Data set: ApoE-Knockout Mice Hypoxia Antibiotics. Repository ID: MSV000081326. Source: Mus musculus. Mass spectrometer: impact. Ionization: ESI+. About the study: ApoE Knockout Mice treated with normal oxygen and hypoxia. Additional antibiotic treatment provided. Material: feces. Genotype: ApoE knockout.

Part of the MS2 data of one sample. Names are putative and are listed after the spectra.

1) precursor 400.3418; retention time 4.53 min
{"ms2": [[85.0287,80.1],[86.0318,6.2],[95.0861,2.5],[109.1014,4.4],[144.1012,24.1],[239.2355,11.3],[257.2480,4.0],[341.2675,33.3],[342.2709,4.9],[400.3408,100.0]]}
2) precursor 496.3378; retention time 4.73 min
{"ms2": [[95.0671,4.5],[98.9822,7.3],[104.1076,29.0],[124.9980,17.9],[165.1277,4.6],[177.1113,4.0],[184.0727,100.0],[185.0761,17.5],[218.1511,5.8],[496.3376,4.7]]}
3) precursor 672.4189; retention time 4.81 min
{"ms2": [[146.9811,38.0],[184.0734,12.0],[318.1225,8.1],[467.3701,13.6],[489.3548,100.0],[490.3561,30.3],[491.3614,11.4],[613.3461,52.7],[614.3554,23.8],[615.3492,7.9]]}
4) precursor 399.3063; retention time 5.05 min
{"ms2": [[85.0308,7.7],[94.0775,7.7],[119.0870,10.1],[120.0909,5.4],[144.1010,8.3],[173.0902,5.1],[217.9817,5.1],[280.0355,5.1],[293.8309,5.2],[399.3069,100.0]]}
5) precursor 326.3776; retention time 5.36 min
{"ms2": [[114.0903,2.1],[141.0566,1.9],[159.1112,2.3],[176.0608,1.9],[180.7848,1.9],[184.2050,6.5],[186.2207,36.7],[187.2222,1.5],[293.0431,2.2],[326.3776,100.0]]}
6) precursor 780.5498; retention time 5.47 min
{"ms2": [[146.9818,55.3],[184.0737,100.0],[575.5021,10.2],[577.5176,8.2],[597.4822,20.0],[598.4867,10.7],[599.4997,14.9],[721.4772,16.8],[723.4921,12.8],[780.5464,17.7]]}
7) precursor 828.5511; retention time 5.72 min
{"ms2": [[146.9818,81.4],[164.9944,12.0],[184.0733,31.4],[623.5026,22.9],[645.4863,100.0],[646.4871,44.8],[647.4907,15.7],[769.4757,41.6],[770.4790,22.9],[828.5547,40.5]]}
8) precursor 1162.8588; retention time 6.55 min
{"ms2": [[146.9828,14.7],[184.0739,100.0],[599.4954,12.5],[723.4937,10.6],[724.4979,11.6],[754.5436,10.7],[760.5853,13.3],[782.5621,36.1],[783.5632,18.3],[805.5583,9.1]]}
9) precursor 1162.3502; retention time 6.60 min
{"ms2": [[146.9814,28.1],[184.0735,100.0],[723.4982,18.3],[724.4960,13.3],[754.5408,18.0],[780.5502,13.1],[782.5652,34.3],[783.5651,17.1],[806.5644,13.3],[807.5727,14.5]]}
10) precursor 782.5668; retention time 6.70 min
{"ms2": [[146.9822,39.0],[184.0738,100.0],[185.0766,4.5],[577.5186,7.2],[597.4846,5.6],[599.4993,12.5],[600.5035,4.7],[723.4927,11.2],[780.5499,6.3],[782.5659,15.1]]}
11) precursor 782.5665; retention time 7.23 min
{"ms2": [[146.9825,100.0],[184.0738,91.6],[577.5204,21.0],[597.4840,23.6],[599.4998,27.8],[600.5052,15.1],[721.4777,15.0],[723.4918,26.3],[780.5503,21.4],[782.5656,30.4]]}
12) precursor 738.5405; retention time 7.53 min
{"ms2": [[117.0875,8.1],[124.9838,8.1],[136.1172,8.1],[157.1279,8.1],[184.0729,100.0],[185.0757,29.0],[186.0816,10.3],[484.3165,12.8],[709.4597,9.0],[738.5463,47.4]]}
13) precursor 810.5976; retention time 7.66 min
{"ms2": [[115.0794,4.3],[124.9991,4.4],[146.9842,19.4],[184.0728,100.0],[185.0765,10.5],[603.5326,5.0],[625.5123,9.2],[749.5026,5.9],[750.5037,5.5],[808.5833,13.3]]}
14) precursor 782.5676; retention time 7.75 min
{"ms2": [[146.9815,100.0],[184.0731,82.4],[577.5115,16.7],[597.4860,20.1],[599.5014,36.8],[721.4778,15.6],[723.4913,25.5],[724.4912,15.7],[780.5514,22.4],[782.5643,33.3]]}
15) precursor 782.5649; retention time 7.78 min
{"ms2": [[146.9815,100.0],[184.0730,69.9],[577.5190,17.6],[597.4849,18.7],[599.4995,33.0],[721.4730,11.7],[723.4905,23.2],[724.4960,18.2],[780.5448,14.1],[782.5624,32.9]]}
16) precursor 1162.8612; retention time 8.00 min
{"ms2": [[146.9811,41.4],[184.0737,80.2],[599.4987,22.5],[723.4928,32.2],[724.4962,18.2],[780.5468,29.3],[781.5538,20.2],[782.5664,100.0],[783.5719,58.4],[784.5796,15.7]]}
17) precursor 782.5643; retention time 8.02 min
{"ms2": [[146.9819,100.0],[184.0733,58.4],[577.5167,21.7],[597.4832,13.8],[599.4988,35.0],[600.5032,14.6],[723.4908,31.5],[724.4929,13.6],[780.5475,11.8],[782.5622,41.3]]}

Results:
1 (400.3418): Fragments are those of a acylcarnitine. Mass fits CAR 16:0, C23H45NO4, as [M+H]+.
2 (496.3378): Fragments are those of a lysophosphatidylcholine. Mass fits LPC 16:0, C24H50NO7P, as [M+H]+.
3 (672.4189): [M+Na]+ of PC 25:1;O, C33H64NO9P.
4 (399.3063): Not annotated.
5 (326.3776): [M]+ of C22H48N: Didecyl-dimethylammonium, CCCCCCCCCC[N+](C)(C)CCCCCCCCCC, or an isomer much like it. Likely class: Organonitrogen compounds.
Structure candidates for C22H48N [M]+, most likely first: Didecyl-dimethylammonium, CCCCCCCCCC[N+](C)(C)CCCCCCCCCC: 47%; other: 53%
6 (780.5498): Ion formula C42H80NNaO8P+; adduct and structure open. Likely class: Glycerophospholipids.
7 (828.5511): Assigned ions: 769.4757 C43H71NaO8P+, 146.9818 C2H5NaO4P+. Ion formula C46H80NNaO8P+; adduct and structure open. Likely class: Glycerophospholipids.
8 (1162.8588): Unknown.
9 (1162.3502): No confident match or formula.
10 (782.5668): Ion formula C42H82NNaO8P+; adduct and structure open. Likely class: Glycerophospholipids.
11 (782.5665): Ion formula C42H82NNaO8P+; adduct and structure open.
12 (738.5405): [M+H]+ of PC O-34:5, C42H76NO7P.
13 (810.5976): Likely formula C46H84NO8P ([M+H]+, ion C46H85NO8P+). Likely class: Glycerophospholipids.
14 (782.5676): Assigned ions: 724.4912 C38H72NNaO8P+, 723.4913 C39H73NaO8P+, 146.9815 C2H5NaO4P+. Likely formula C42H82NO8P ([M+Na]+, ion C42H82NNaO8P+). Likely class: Glycerophospholipids.
15 (782.5649): Likely formula C42H82NO8P ([M+Na]+, ion C42H82NNaO8P+). Likely class: Glycerophospholipids.
16 (1162.8612): Unknown.
17 (782.5643): Ion formula C42H82NNaO8P+; adduct and structure open. Likely class: Glycerophospholipids.
